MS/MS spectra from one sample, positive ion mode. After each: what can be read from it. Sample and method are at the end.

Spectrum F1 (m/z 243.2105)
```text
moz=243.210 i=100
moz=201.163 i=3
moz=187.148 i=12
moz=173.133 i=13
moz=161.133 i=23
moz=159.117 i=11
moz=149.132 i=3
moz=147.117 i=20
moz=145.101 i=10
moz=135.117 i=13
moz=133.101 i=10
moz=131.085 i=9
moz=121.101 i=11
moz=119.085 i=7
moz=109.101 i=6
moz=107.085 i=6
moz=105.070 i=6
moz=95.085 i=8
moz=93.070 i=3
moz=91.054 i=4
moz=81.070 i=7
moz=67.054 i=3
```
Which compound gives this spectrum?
Composition C18H27+; not identified further. RT 5.3 min.
Fragment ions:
m/z 67.054 C5H7+
m/z 81.070 C6H9+
m/z 91.054 C7H7+
m/z 93.070 C7H9+
m/z 95.085 C7H11+
m/z 105.070 C8H9+
m/z 107.085 C8H11+
m/z 109.101 C8H13+
m/z 119.085 C9H11+
m/z 121.101 C9H13+
m/z 131.085 C10H11+
m/z 133.101 C10H13+
m/z 135.117 C10H15+
m/z 145.101 C11H13+
m/z 147.117 C11H15+
m/z 149.132 C11H17+
m/z 159.117 C12H15+
m/z 161.133 C12H17+
m/z 173.133 C13H17+
m/z 187.148 C14H19+
m/z 201.163 C15H21+
m/z 243.210 C18H27+ (precursor)

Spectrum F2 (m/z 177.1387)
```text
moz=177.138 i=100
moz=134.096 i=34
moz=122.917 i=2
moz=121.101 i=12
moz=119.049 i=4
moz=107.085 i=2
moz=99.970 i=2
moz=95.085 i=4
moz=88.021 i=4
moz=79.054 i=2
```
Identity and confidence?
Composition C11H17N2+; not identified further. RT 6.9 min.
Fragment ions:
m/z 79.054 C6H7+
m/z 95.085 C7H11+
m/z 107.085 C8H11+
m/z 121.101 C9H13+
m/z 134.096 C9H12N+
m/z 177.138 C11H17N2+ (precursor)
Possible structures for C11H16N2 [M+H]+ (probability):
1-methyl-3-phenylpiperazine, CN1CCNC(c2ccccc2)C1 (0.15)
1-(3-Methylphenyl)piperazine, Cc1cccc(N2CCNCC2)c1 (0.10)
1-(4-methylphenyl)piperazine, Cc1ccc(N2CCNCC2)cc1 (0.03)
none of these (0.72)

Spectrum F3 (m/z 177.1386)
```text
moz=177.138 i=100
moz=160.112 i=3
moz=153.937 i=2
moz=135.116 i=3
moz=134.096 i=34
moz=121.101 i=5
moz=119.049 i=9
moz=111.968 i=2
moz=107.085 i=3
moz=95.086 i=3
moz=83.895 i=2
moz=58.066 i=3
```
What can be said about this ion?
C11H17N2+; most likely C11H16N2 as [M+H]+. No structure assigned. RT 6.7 min.
Fragment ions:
m/z 58.066 C3H8N+
m/z 95.086 C7H11+
m/z 107.085 C8H11+
m/z 121.101 C9H13+
m/z 134.096 C9H12N+
m/z 135.116 C10H15+
m/z 160.112 C11H14N+
m/z 177.138 C11H17N2+ (precursor)
Possible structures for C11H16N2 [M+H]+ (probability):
1-(3-Methylphenyl)piperazine, Cc1cccc(N2CCNCC2)c1 (0.20)
1-(4-methylphenyl)piperazine, Cc1ccc(N2CCNCC2)cc1 (0.05)
Ortho-Methylphenylpiperazine, Cc1ccccc1N1CCNCC1 (0.03)
1-methyl-3-phenylpiperazine, CN1CCNC(c2ccccc2)C1 (0.03)
none of these (0.69)

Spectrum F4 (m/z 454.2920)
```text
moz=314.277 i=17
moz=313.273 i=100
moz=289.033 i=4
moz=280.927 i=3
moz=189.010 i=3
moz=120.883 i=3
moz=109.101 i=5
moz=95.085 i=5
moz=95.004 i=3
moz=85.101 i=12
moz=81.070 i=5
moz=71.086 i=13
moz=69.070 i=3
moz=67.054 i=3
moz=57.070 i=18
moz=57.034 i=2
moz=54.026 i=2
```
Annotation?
[M+H]+ of LPE 16:0, C21H44NO7P (rule-based lipid annotation). RT 6.1 min.
Fragment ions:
m/z 57.070 C4H9+
m/z 71.086 C5H11+
m/z 81.070 C6H9+
m/z 85.101 C6H13+
m/z 95.085 C7H11+
m/z 109.101 C8H13+
m/z 313.273 C19H37O3+

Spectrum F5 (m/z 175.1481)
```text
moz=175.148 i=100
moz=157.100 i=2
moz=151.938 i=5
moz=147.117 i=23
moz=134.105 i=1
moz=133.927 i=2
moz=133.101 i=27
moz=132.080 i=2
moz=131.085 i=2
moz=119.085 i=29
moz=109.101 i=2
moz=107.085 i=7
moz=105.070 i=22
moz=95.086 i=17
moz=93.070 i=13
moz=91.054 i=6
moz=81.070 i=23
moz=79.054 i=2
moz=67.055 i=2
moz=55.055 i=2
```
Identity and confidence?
Composition C13H19+; not identified further. RT 5.8 min.
Fragment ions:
m/z 55.055 C4H7+
m/z 67.055 C5H7+
m/z 79.054 C6H7+
m/z 81.070 C6H9+
m/z 91.054 C7H7+
m/z 93.070 C7H9+
m/z 95.086 C7H11+
m/z 105.070 C8H9+
m/z 107.085 C8H11+
m/z 109.101 C8H13+
m/z 119.085 C9H11+
m/z 131.085 C10H11+
m/z 133.101 C10H13+
m/z 147.117 C11H15+
m/z 175.148 C13H19+ (precursor)

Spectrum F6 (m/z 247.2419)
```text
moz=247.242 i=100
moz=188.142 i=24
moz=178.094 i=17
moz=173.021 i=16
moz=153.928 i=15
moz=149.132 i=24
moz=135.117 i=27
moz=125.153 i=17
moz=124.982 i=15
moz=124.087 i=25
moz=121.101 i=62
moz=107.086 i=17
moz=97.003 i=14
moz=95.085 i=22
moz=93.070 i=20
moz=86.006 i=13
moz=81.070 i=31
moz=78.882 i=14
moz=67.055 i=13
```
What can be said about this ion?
Composition C18H31+; not identified further. RT 7.0 min.
Fragment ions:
m/z 67.055 C5H7+
m/z 81.070 C6H9+
m/z 93.070 C7H9+
m/z 95.085 C7H11+
m/z 107.086 C8H11+
m/z 121.101 C9H13+
m/z 135.117 C10H15+
m/z 149.132 C11H17+
m/z 247.242 C18H31+ (precursor)

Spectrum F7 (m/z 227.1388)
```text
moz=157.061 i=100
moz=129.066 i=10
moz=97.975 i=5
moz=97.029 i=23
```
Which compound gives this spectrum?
C11H19N2O3+; most likely C11H18N2O3 as [M+H]+. No structure assigned. RT 5.2 min.
Fragment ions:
m/z 97.029 C5H5O2+
m/z 129.066 C5H9N2O2+
m/z 157.061 C6H9N2O3+
Possible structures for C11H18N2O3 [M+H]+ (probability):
pentobarbital, CCCC(C)C1(CC)C(=O)NC(=O)NC1=O (0.30)
5-ethyl-5-pentan-3-yl-1,3-diazinane-2,4,6-trione, CCC(CC)C1(CC)C(=O)NC(=O)NC1=O (0.28)
Amobarbital, CCC1(CCC(C)C)C(=O)N=C(O)NC1=O (0.04)
5-ethyl-6-hydroxy-1-pentan-2-ylpyrimidine-2,4-dione, CCCC(C)n1c(O)c(CC)c(=O)[nH]c1=O (0.03)
none of these (0.35)

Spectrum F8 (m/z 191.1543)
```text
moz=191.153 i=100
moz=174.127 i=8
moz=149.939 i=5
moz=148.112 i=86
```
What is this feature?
C12H19N2+; most likely C12H18N2 as [M+H]+. No structure assigned. RT 7.0 min.
Fragment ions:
m/z 148.112 C10H14N+
m/z 174.127 C12H16N+
m/z 191.153 C12H19N2+ (precursor)
Possible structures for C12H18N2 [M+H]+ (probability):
1-(2,3-dimethylphenyl)piperazine, Cc1cccc(N2CCNCC2)c1C (0.07)
1-(3,4-dimethylphenyl)piperazine, Cc1ccc(N2CCNCC2)cc1C (0.06)
1-(3,5-dimethylphenyl)piperazine, Cc1cc(C)cc(N2CCNCC2)c1 (0.06)
none of these (0.81)

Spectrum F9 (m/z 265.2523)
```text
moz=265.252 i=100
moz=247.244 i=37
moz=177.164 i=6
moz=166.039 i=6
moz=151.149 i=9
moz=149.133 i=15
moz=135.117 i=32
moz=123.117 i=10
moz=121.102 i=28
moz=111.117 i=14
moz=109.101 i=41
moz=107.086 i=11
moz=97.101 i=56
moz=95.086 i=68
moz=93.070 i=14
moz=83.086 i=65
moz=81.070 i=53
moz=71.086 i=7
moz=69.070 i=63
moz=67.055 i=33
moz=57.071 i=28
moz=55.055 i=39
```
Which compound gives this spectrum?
C18H34O2, seen as [M+H-H2O]+: FA 18:1. Compound class: fatty acid. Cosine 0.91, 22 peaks. RT 6.8 min.
Fragment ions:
m/z 55.055 C4H7+
m/z 57.071 C4H9+
m/z 67.055 C5H7+
m/z 69.070 C5H9+
m/z 71.086 C5H11+
m/z 81.070 C6H9+
m/z 83.086 C6H11+
m/z 93.070 C7H9+
m/z 95.086 C7H11+
m/z 97.101 C7H13+
m/z 107.086 C8H11+
m/z 109.101 C8H13+
m/z 111.117 C8H15+
m/z 121.102 C9H13+
m/z 123.117 C9H15+
m/z 135.117 C10H15+
m/z 149.133 C11H17+
m/z 151.149 C11H19+
m/z 177.164 C13H21+
m/z 265.252 C18H33O+ (precursor)

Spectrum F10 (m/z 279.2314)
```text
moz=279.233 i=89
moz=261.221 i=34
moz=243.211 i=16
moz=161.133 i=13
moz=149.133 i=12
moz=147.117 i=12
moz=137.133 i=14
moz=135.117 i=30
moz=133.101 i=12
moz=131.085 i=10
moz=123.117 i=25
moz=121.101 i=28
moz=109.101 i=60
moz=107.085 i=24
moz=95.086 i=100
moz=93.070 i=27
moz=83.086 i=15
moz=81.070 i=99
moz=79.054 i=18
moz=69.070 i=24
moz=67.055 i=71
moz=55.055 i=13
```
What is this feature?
Composition C18H31O2+; not identified further. Class: Fatty Acyls. RT 5.3 min.
Fragment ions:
m/z 55.055 C4H7+
m/z 67.055 C5H7+
m/z 69.070 C5H9+
m/z 79.054 C6H7+
m/z 81.070 C6H9+
m/z 83.086 C6H11+
m/z 93.070 C7H9+
m/z 95.086 C7H11+
m/z 107.085 C8H11+
m/z 109.101 C8H13+
m/z 121.101 C9H13+
m/z 123.117 C9H15+
m/z 131.085 C10H11+
m/z 133.101 C10H13+
m/z 135.117 C10H15+
m/z 137.133 C10H17+
m/z 147.117 C11H15+
m/z 149.133 C11H17+
m/z 161.133 C12H17+
m/z 243.211 C18H27+
m/z 261.221 C18H29O+
m/z 279.233 C18H31O2+ (precursor)

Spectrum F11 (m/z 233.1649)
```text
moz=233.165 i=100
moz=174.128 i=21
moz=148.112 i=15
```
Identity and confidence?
C14H21N2O+; most likely C14H20N2O as [M+H]+. No structure assigned. RT 7.1 min.
Fragment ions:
m/z 148.112 C10H14N+
m/z 174.128 C12H16N+
m/z 233.165 C14H21N2O+ (precursor)

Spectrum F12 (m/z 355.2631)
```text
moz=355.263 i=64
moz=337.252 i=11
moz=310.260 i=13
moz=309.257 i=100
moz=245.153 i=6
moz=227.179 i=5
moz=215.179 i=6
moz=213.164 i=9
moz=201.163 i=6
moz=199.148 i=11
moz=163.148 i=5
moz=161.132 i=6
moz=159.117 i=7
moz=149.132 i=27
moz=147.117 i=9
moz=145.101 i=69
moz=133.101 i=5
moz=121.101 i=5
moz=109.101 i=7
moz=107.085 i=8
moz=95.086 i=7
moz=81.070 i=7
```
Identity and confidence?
C24H38O4, seen as [M+H-2H2O]+. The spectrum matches 12-Ketolithocholic acid, CC(CCC(=O)O)C1CCC2C3CCC4CC(O)CCC4(C)C3CC(=O)C12C (MSI level 2). Belongs to Steroids and steroid derivatives. RT 5.4 min.
Fragment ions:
m/z 95.086 C7H11+
m/z 107.085 C8H11+
m/z 109.101 C8H13+
m/z 121.101 C9H13+
m/z 133.101 C10H13+
m/z 145.101 C11H13+
m/z 147.117 C11H15+
m/z 149.132 C11H17+
m/z 159.117 C12H15+
m/z 161.132 C12H17+
m/z 163.148 C12H19+
m/z 199.148 C15H19+
m/z 201.163 C15H21+
m/z 213.164 C16H21+
m/z 215.179 C16H23+
m/z 227.179 C17H23+
m/z 245.153 C16H21O2+
m/z 309.257 C23H33+
m/z 337.252 C24H33O+
m/z 355.263 C24H35O2+ (precursor)

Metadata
Species: Rattus norvegicus
Mass spectrometer: Q Exactive
Study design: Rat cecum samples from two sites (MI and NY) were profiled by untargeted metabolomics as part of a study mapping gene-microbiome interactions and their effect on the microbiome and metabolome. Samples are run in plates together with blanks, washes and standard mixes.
Extract: 50% MeOH
Method: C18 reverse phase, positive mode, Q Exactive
Setting: site NY
Material: cecum
Data set: CMI - SEED - Cecum Metabolomics
